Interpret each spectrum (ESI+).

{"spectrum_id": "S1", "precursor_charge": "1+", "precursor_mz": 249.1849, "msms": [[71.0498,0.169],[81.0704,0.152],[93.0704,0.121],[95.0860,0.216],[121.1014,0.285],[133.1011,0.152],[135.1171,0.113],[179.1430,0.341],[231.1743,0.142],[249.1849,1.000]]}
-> Composition C16H25O2+; not identified further. Estimated probability 0.99. RT = 9.5 min.
Peaks:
- 71.0498 C4H7O+
- 81.0704 C6H9+
- 93.0704 C7H9+
- 95.0860 C7H11+
- 121.1014 C9H13+
- 133.1011 C10H13+
- 135.1171 C10H15+
- 179.1430 C12H19O+
- 231.1743 C16H23O+
- 249.1849 precursor

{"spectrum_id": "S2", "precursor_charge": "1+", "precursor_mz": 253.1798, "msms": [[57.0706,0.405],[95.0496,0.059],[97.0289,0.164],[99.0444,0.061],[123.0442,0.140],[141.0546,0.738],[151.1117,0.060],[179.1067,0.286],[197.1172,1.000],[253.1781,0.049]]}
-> C15H25O3+; most likely C15H24O3 as [M+H]+. No structure assigned. Estimated probability 0.94. RT = 9.5 min.
Peaks:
- 57.0706 C4H9+
- 95.0496 C6H7O+
- 97.0289 C5H5O2+
- 99.0444 C5H7O2+
- 123.0442 C7H7O2+
- 141.0546 C7H9O3+
- 151.1117 C10H15O+
- 179.1067 C11H15O2+
- 197.1172 C11H17O3+
- 253.1781 precursor
Ranked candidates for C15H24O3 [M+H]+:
- 5,7-ditert-butyl-8-oxabicyclo[3.2.1]octane-3,6-dione, CC(C)(C)C1C(=O)C2(C(C)(C)C)CC(=O)CC1O2: 0.09
- CC(C)(C)CC(=O)C=CC=CC(=O)OC(C)(C)C (in silico): 0.04
- something else: 0.87

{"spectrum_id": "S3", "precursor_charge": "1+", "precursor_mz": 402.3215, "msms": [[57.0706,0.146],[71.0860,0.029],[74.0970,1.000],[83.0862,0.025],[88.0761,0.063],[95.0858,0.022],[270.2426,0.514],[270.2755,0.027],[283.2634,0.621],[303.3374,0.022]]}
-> Composition C22H44NO5+; not identified further. Estimated probability 0.92. RT = 9.5 min.
Peaks:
- 57.0706 C4H9+
- 283.2634 C18H35O2+

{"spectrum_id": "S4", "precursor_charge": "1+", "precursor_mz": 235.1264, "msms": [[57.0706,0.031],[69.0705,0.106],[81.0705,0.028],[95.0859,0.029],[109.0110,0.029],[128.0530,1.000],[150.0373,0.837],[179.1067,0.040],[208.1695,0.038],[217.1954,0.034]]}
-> C13H19N2S+; most likely C13H18N2S as [M+H]+. No structure assigned. Estimated probability 0.92. RT = 9.5 min.
Peaks:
- 69.0705 C5H9+
- 128.0530 C6H10NS+
- 150.0373 C8H8NS+
Ranked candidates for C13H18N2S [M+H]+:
- CN(C(=S)N1CCCCC1)c1ccccc1 (in silico): 0.17
- 2-(1-methyl-4-pyridinylidene)-1-piperidin-1-ylethanethione, CN1C=CC(=CC(=S)N2CCCCC2)C=C1: 0.04
- something else: 0.79

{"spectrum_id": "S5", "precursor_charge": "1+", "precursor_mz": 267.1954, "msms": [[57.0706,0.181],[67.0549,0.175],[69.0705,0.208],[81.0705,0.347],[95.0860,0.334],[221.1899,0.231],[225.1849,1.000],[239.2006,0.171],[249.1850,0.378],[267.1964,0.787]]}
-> Composition C16H27O3+; not identified further. Estimated probability 0.99. RT = 9.5 min.
Peaks:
- 57.0706 C4H9+
- 67.0549 C5H7+
- 69.0705 C5H9+
- 81.0705 C6H9+
- 95.0860 C7H11+
- 221.1899 C15H25O+
- 225.1849 C14H25O2+
- 239.2006 C15H27O2+
- 249.1850 C16H25O2+
- 267.1964 precursor

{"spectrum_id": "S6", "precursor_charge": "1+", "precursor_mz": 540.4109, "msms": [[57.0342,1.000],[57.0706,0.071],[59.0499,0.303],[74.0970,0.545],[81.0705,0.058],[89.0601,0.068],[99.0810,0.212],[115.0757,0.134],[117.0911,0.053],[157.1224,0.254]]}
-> Composition C27H58NO9+; not identified further. Estimated probability 0.95. RT = 9.6 min.
Peaks:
- 57.0342 C3H5O+
- 57.0706 C4H9+
- 59.0499 C3H7O+
- 81.0705 C6H9+
- 89.0601 C4H9O2+
- 99.0810 C6H11O+
- 115.0757 C6H11O2+
- 117.0911 C6H13O2+
- 157.1224 C9H17O2+

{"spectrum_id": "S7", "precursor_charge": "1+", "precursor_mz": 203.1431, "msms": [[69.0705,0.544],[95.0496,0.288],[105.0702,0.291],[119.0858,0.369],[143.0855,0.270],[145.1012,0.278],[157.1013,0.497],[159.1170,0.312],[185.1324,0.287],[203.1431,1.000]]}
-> Composition C14H19O+; not identified further. Estimated probability 1.00. RT = 9.6 min.
Peaks:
- 69.0705 C5H9+
- 95.0496 C6H7O+
- 105.0702 C8H9+
- 119.0858 C9H11+
- 143.0855 C11H11+
- 145.1012 C11H13+
- 157.1013 C12H13+
- 159.1170 C12H15+
- 185.1324 C14H17+
- 203.1431 precursor

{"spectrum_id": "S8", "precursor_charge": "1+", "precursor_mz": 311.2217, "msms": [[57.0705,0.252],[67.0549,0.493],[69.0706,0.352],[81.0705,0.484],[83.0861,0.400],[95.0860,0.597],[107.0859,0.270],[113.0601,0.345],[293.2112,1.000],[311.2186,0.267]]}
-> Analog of FA 18:2;O; mass difference +13.9793, +O -H2. Ion C18H31O4+, neutral C18H30O4. The link is tentative. RT = 9.6 min.
Peaks:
- 57.0705 C4H9+
- 67.0549 C5H7+
- 69.0706 C5H9+
- 81.0705 C6H9+
- 83.0861 C6H11+
- 95.0860 C7H11+
- 107.0859 C8H11+
- 113.0601 C6H9O2+
- 293.2112 C18H29O3+

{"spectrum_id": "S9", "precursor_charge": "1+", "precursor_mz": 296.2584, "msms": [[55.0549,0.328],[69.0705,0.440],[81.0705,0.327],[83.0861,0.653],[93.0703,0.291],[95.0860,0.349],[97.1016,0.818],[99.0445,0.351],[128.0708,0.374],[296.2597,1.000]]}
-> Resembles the [M+H]+ spectrum of FA 18:1 amide (m/z 282.2791); the precursor differs by +O -H2. Formula C18H33NO2, [M+H]+. The formula is firmer than the structure. RT = 9.6 min.
Peaks:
- 55.0549 C4H7+
- 69.0705 C5H9+
- 81.0705 C6H9+
- 83.0861 C6H11+
- 93.0703 C7H9+
- 95.0860 C7H11+
- 97.1016 C7H13+
- 99.0445 C5H7O2+
- 128.0708 C6H10NO2+
- 296.2597 precursor

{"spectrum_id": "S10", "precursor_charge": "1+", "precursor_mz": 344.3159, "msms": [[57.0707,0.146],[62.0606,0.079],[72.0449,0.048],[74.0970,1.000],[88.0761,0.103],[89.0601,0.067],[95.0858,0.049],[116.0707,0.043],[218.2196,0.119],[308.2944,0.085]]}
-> C20H42NO3+; most likely C20H41NO3 as [M+H]+. No structure assigned. Estimated probability 0.72. RT = 9.6 min.
Peaks:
- 57.0707 C4H9+
- 62.0606 C2H8NO+
- 72.0449 C3H6NO+
- 74.0970 C4H12N+
- 88.0761 C4H10NO+
- 95.0858 C7H11+
- 116.0707 C5H10NO2+
Ranked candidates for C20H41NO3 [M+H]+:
- 12-hydroxy-N-(2-hydroxyethyl)octadecanamide, CCCCCCC(O)CCCCCCCCCCC(=O)NCCO: 0.41
- 10-hydroxy-N-(2-hydroxyethyl)octadecanamide, CCCCCCCCC(O)CCCCCCCCC(=O)NCCO: 0.07
- 2-aminoethyl 12-hydroxyoctadecanoate, CCCCCCC(O)CCCCCCCCCCC(=O)OCCN: 0.04
- 7-hydroxy-N-(2-hydroxyethyl)octadecanamide, CCCCCCCCCCCC(O)CCCCCC(=O)NCCO: 0.03
- something else: 0.45

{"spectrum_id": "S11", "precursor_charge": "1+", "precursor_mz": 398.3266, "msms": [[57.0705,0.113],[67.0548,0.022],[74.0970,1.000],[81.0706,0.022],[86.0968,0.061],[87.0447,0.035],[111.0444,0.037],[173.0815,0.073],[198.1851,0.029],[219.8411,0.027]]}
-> Composition C23H44NO4+; not identified further. Estimated probability 0.95. RT = 9.6 min.
Peaks:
- 57.0705 C4H9+
- 74.0970 C4H12N+
- 86.0968 C5H12N+
- 173.0815 C8H13O4+

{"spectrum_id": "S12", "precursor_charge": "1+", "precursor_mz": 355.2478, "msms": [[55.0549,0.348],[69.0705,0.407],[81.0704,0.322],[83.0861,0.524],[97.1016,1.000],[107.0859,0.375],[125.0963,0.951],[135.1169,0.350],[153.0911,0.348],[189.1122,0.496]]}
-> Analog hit: FA 18:2;O | [M+H]+ | delta +58.0055 | +C2H2O2. Likely C20H34O5, observed as [M+H]+. The link is tentative. RT = 9.6 min.
Peaks:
- 55.0549 C4H7+
- 69.0705 C5H9+
- 81.0704 C6H9+
- 83.0861 C6H11+
- 97.1016 C7H13+
- 107.0859 C8H11+
- 125.0963 C8H13O+
- 135.1169 C10H15+
- 153.0911 C9H13O2+
- 189.1122 C9H17O4+

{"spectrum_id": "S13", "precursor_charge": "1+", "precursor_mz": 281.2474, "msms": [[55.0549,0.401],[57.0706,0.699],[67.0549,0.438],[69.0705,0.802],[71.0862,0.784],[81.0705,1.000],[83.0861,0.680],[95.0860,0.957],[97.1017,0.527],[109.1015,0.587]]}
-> Composition C18H33O2+; not identified further. Estimated probability 1.00. RT = 9.7 min.
Peaks:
- 55.0549 C4H7+
- 57.0706 C4H9+
- 67.0549 C5H7+
- 69.0705 C5H9+
- 71.0862 C5H11+
- 81.0705 C6H9+
- 83.0861 C6H11+
- 95.0860 C7H11+
- 97.1017 C7H13+
- 109.1015 C8H13+
Ranked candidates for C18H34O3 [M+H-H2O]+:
- 10-Oxooctadecanoic acid, CCCCCCCCC(=O)CCCCCCCCC(=O)O: 0.30
- FA 18:1+1O, CCCCCCCCC1OC1CCCCCCCC(=O)O: 0.03
- something else: 0.67

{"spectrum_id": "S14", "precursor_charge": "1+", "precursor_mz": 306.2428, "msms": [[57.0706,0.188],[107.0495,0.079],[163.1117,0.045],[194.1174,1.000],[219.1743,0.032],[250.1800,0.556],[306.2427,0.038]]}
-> Composition C19H32NO2+; not identified further. Class: Benzene and substituted derivatives. Estimated probability 1.00. RT = 9.7 min.
Peaks:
- 57.0706 C4H9+
- 107.0495 C7H7O+
- 163.1117 C11H15O+
- 194.1174 C11H16NO2+
- 306.2427 precursor

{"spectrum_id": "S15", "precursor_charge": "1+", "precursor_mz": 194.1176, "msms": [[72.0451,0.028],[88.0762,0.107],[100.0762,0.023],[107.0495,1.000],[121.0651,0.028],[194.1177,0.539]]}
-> Composition C11H16NO2+; not identified further. Estimated probability 0.99. RT = 9.7 min.
Peaks:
- 88.0762 C4H10NO+
- 107.0495 C7H7O+
- 194.1177 precursor

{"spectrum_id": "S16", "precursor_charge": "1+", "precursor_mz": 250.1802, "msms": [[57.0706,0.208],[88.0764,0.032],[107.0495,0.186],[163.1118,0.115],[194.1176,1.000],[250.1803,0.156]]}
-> C15H24NO2+; most likely C15H23NO2 as [M+H]+. No structure assigned. Estimated probability 0.99. RT = 9.7 min.
Peaks:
- 57.0706 C4H9+
- 107.0495 C7H7O+
- 163.1118 C11H15O+
- 194.1176 C11H16NO2+
- 250.1803 precursor

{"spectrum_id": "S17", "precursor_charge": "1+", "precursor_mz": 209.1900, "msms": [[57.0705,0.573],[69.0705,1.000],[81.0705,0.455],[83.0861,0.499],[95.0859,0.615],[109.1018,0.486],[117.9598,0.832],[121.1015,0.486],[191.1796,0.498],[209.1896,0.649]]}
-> Composition C14H25O+; not identified further. Estimated probability 1.00. RT = 9.7 min.
Peaks:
- 57.0705 C4H9+
- 69.0705 C5H9+
- 81.0705 C6H9+
- 83.0861 C6H11+
- 95.0859 C7H11+
- 109.1018 C8H13+
- 121.1015 C9H13+
- 191.1796 C14H23+
- 209.1896 precursor

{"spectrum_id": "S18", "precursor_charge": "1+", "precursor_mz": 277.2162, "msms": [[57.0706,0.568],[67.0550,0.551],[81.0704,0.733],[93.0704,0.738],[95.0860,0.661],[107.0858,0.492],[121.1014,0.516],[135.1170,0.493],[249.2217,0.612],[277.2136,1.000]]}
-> Composition C18H29O2+; not identified further. Estimated probability 1.00. RT = 9.7 min.
Peaks:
- 57.0706 C4H9+
- 67.0550 C5H7+
- 81.0704 C6H9+
- 93.0704 C7H9+
- 95.0860 C7H11+
- 107.0858 C8H11+
- 121.1014 C9H13+
- 135.1170 C10H15+
- 249.2217 C17H29O+

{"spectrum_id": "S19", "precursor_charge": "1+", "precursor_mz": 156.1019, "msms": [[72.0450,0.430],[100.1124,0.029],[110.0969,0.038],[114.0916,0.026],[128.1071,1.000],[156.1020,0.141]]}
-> Composition C8H14NO2+; not identified further. Estimated probability 1.00. RT = 9.8 min.
Peaks:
- 72.0450 C3H6NO+
- 128.1071 C7H14NO+
- 156.1020 precursor

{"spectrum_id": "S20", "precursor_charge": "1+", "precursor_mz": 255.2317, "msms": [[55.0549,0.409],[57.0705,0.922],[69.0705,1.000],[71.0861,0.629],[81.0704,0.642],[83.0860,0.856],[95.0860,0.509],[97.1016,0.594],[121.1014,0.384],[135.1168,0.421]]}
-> Composition C16H31O2+; not identified further. Estimated probability 1.00. RT = 9.8 min.
Peaks:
- 55.0549 C4H7+
- 57.0705 C4H9+
- 69.0705 C5H9+
- 71.0861 C5H11+
- 81.0704 C6H9+
- 83.0860 C6H11+
- 95.0860 C7H11+
- 97.1016 C7H13+
- 121.1014 C9H13+
- 135.1168 C10H15+

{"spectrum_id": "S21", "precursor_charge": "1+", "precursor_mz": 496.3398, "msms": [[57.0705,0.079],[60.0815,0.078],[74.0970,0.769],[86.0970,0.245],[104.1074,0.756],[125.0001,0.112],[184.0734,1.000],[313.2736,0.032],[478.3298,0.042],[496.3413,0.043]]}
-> [M+H]+ of LPC 16:0, C24H50NO7P (rule-based lipid annotation). The spectrum gives chain length, not branching or attachment site. RT = 9.8 min.
Peaks:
- 57.0705 C4H9+
- 60.0815 C3H10N+
- 74.0970 C4H12N+
- 86.0970 C5H12N+
- 104.1074 C5H14NO+
- 125.0001 C2H6O4P+
- 184.0734 C5H15NO4P+
- 478.3298 C24H49NO6P+
- 496.3413 precursor

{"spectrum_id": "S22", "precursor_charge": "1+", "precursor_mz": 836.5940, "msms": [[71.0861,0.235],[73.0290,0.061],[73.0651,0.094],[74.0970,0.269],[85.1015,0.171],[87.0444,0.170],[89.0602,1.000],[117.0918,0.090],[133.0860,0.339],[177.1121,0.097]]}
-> Composition C40H86NO16+; not identified further. Estimated probability 0.93. RT = 9.8 min.
Peaks:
- 71.0861 C5H11+
- 73.0290 C3H5O2+
- 73.0651 C4H9O+
- 85.1015 C6H13+
- 87.0444 C4H7O2+
- 89.0602 C4H9O2+
- 117.0918 C6H13O2+
- 133.0860 C6H13O3+
- 177.1121 C8H17O4+

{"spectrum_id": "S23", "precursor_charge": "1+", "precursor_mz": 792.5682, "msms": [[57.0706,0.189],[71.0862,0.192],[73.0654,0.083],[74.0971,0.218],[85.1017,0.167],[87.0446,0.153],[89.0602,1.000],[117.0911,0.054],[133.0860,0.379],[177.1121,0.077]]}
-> Composition C38H82NO15+; not identified further. Estimated probability 0.95. RT = 9.8 min.
Peaks:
- 57.0706 C4H9+
- 71.0862 C5H11+
- 73.0654 C4H9O+
- 85.1017 C6H13+
- 87.0446 C4H7O2+
- 89.0602 C4H9O2+
- 117.0911 C6H13O2+
- 133.0860 C6H13O3+
- 177.1121 C8H17O4+

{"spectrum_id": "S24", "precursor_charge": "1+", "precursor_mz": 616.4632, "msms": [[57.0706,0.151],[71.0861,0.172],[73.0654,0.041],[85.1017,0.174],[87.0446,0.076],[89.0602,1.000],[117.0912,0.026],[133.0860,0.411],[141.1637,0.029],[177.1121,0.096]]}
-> C30H66NO11+; most likely C30H62O11 as [M+NH4]+. No structure assigned. Estimated probability 0.99. RT = 9.8 min.
Peaks:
- 57.0706 C4H9+
- 71.0861 C5H11+
- 73.0654 C4H9O+
- 85.1017 C6H13+
- 87.0446 C4H7O2+
- 89.0602 C4H9O2+
- 133.0860 C6H13O3+
- 177.1121 C8H17O4+
Ranked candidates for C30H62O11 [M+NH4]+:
- CCCCCCCCCCOCCOCCOCCOCCOCCOCCOCCOCCOCCOCCO: 0.46
- something else: 0.54

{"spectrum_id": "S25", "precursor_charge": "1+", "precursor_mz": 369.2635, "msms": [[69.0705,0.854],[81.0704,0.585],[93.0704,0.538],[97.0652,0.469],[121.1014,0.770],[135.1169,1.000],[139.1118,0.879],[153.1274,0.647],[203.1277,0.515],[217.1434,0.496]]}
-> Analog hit: MG 16:1 | [M+H-H2O]+ | delta +58.0055 | +C2H2O2. That gives C21H37O5+. The scaffold is a hypothesis. RT = 9.9 min.
Peaks:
- 69.0705 C5H9+
- 81.0704 C6H9+
- 93.0704 C7H9+
- 97.0652 C6H9O+
- 121.1014 C9H13+
- 135.1169 C10H15+
- 139.1118 C9H15O+
- 153.1274 C10H17O+

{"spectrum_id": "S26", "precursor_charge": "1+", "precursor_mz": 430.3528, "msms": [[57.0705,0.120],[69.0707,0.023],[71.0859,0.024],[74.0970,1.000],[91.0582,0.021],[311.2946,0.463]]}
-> Ion formula probably C24H48NO5+. Estimated probability 0.56. RT = 9.9 min.
Peaks:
- 57.0705 C4H9+
- 74.0970 C4H12N+
- 311.2946 C20H39O2+

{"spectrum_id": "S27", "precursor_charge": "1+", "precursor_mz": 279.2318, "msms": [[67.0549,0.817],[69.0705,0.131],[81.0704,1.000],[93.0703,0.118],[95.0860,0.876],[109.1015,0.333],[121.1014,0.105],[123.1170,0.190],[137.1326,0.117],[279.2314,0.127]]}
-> Composition C18H31O2+; not identified further. Estimated probability 1.00. RT = 10.0 min.
Peaks:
- 67.0549 C5H7+
- 69.0705 C5H9+
- 81.0704 C6H9+
- 93.0703 C7H9+
- 95.0860 C7H11+
- 109.1015 C8H13+
- 121.1014 C9H13+
- 123.1170 C9H15+
- 137.1326 C10H17+
- 279.2314 precursor

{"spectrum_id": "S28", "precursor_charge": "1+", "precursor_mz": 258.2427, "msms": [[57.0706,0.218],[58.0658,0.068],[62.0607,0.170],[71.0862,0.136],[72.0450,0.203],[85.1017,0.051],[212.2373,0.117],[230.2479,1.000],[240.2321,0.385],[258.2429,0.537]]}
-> C15H32NO2+; most likely C15H31NO2 as [M+H]+. No structure assigned. Estimated probability 0.93. RT = 10.0 min.
Peaks:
- 57.0706 C4H9+
- 58.0658 C3H8N+
- 62.0607 C2H8NO+
- 71.0862 C5H11+
- 72.0450 C3H6NO+
- 85.1017 C6H13+
- 212.2373 C14H30N+
- 230.2479 C14H32NO+
- 240.2321 C15H30NO+
- 258.2429 precursor
Ranked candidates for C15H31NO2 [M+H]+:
- CCCCCCCCCCCCN(C=O)CCO (in silico): 0.20
- something else: 0.80

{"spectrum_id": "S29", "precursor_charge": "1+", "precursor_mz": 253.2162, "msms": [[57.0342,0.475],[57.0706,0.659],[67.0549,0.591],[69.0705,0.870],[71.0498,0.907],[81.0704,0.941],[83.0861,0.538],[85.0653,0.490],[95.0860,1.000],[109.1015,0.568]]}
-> Composition C16H29O2+; not identified further. Estimated probability 1.00. RT = 10.0 min.
Peaks:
- 57.0342 C3H5O+
- 57.0706 C4H9+
- 67.0549 C5H7+
- 69.0705 C5H9+
- 71.0498 C4H7O+
- 81.0704 C6H9+
- 83.0861 C6H11+
- 85.0653 C5H9O+
- 95.0860 C7H11+
- 109.1015 C8H13+

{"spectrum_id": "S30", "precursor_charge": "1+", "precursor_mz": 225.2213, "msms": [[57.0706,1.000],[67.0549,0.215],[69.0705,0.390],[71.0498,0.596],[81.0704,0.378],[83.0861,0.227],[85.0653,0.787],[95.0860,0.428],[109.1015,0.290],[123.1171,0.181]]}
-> Composition C15H29O+; not identified further. Estimated probability 1.00. RT = 10.0 min.
Peaks:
- 57.0706 C4H9+
- 67.0549 C5H7+
- 69.0705 C5H9+
- 71.0498 C4H7O+
- 81.0704 C6H9+
- 83.0861 C6H11+
- 85.0653 C5H9O+
- 95.0860 C7H11+
- 109.1015 C8H13+
- 123.1171 C9H15+

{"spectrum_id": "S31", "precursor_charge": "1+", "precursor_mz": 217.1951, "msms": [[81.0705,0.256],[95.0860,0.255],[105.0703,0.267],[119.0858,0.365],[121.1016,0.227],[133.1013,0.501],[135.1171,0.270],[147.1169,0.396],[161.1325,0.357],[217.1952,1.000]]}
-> Composition C16H25+; not identified further. Estimated probability 1.00. RT = 10.0 min.
Peaks:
- 81.0705 C6H9+
- 95.0860 C7H11+
- 105.0703 C8H9+
- 119.0858 C9H11+
- 121.1016 C9H13+
- 133.1013 C10H13+
- 135.1171 C10H15+
- 147.1169 C11H15+
- 161.1325 C12H17+
- 217.1952 precursor

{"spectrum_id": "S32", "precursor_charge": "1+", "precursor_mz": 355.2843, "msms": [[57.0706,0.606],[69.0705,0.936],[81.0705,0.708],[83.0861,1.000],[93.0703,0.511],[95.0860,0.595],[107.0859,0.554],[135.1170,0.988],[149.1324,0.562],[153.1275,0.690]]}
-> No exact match. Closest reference: MG 18:1 ([M+H-H2O]+ 339.2894), shifted by +15.9949 (+O). Ion formula C21H39O4+. Reads as an extra oxygen (hydroxylated or oxidized form). Treat the relationship as a lead only. RT = 10.0 min.
Peaks:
- 57.0706 C4H9+
- 69.0705 C5H9+
- 81.0705 C6H9+
- 83.0861 C6H11+
- 93.0703 C7H9+
- 95.0860 C7H11+
- 107.0859 C8H11+
- 135.1170 C10H15+
- 149.1324 C11H17+
- 153.1275 C10H17O+

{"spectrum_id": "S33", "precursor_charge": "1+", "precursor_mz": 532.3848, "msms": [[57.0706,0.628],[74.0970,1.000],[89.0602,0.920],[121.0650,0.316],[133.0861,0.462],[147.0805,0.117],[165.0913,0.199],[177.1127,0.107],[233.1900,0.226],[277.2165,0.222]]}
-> Composition C28H54NO8+; not identified further. Class: Benzene and substituted derivatives. Estimated probability 1.00. RT = 10.0 min.
Peaks:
- 57.0706 C4H9+
- 121.0650 C8H9O+
- 147.0805 C10H11O+
- 165.0913 C10H13O2+
- 233.1900 C16H25O+
- 277.2165 C18H29O2+

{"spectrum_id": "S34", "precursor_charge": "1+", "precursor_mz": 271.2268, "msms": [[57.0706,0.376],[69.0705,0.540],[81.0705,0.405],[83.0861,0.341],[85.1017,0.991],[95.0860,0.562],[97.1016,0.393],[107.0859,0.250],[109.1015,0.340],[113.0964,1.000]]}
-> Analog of FA 18:2;O; mass difference -26.0157, -C2H2. Ion C16H31O3+, neutral C16H30O3. The link is tentative. RT = 10.0 min.
Peaks:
- 57.0706 C4H9+
- 69.0705 C5H9+
- 81.0705 C6H9+
- 83.0861 C6H11+
- 85.1017 C6H13+
- 95.0860 C7H11+
- 97.1016 C7H13+
- 107.0859 C8H11+
- 109.1015 C8H13+
- 113.0964 C7H13O+

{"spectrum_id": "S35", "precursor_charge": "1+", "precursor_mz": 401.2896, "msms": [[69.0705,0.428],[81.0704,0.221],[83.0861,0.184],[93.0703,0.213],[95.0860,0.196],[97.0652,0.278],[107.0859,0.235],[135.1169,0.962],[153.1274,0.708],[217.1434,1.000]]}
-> C22H41O6+; most likely C22H40O6 as [M+H]+. No structure assigned. Estimated probability 0.98. RT = 10.0 min.
Peaks:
- 69.0705 C5H9+
- 81.0704 C6H9+
- 83.0861 C6H11+
- 93.0703 C7H9+
- 95.0860 C7H11+
- 97.0652 C6H9O+
- 107.0859 C8H11+
- 135.1169 C10H15+
- 153.1274 C10H17O+
- 217.1434 C11H21O4+

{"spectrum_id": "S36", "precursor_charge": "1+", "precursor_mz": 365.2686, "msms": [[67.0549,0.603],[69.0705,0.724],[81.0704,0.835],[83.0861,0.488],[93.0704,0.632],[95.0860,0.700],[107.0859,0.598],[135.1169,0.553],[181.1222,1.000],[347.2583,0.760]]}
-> Composition C22H37O4+; not identified further. Estimated probability 0.98. RT = 10.1 min.
Peaks:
- 67.0549 C5H7+
- 69.0705 C5H9+
- 81.0704 C6H9+
- 83.0861 C6H11+
- 93.0704 C7H9+
- 95.0860 C7H11+
- 107.0859 C8H11+
- 135.1169 C10H15+
- 181.1222 C11H17O2+
- 347.2583 C22H35O3+

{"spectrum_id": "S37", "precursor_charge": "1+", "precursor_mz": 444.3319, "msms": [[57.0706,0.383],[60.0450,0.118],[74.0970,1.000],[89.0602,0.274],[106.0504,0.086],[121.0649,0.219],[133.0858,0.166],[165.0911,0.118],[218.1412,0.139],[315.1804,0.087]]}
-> Composition C24H46NO6+; not identified further. Estimated probability 1.00. RT = 10.1 min.
Peaks:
- 57.0706 C4H9+
- 121.0649 C8H9O+
- 165.0911 C10H13O2+
- 315.1804 C16H27O6+

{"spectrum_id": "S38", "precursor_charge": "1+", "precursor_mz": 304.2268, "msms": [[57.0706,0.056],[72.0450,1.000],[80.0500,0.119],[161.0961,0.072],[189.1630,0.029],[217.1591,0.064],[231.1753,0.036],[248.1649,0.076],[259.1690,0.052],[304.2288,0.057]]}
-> Composition C19H30NO2+; not identified further. Estimated probability 0.99. RT = 10.1 min.
Peaks:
- 57.0706 C4H9+
- 72.0450 C3H6NO+
- 80.0500 C5H6N+
- 161.0961 C11H13O+
- 217.1591 C15H21O+
- 248.1649 C15H22NO2+
- 304.2288 precursor

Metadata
Instrument: Q Exactive HF
Preparation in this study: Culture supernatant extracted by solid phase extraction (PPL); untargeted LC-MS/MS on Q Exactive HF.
Study design: Exo-metabolomics of culture supernatant from iron oxidizing bacteria, compared with medium blanks. Supernatants were solid phase extracted and analysed by untargeted LC-MS/MS.
Run type: medium control
Extract: solid phase extraction (PPL)
Dataset: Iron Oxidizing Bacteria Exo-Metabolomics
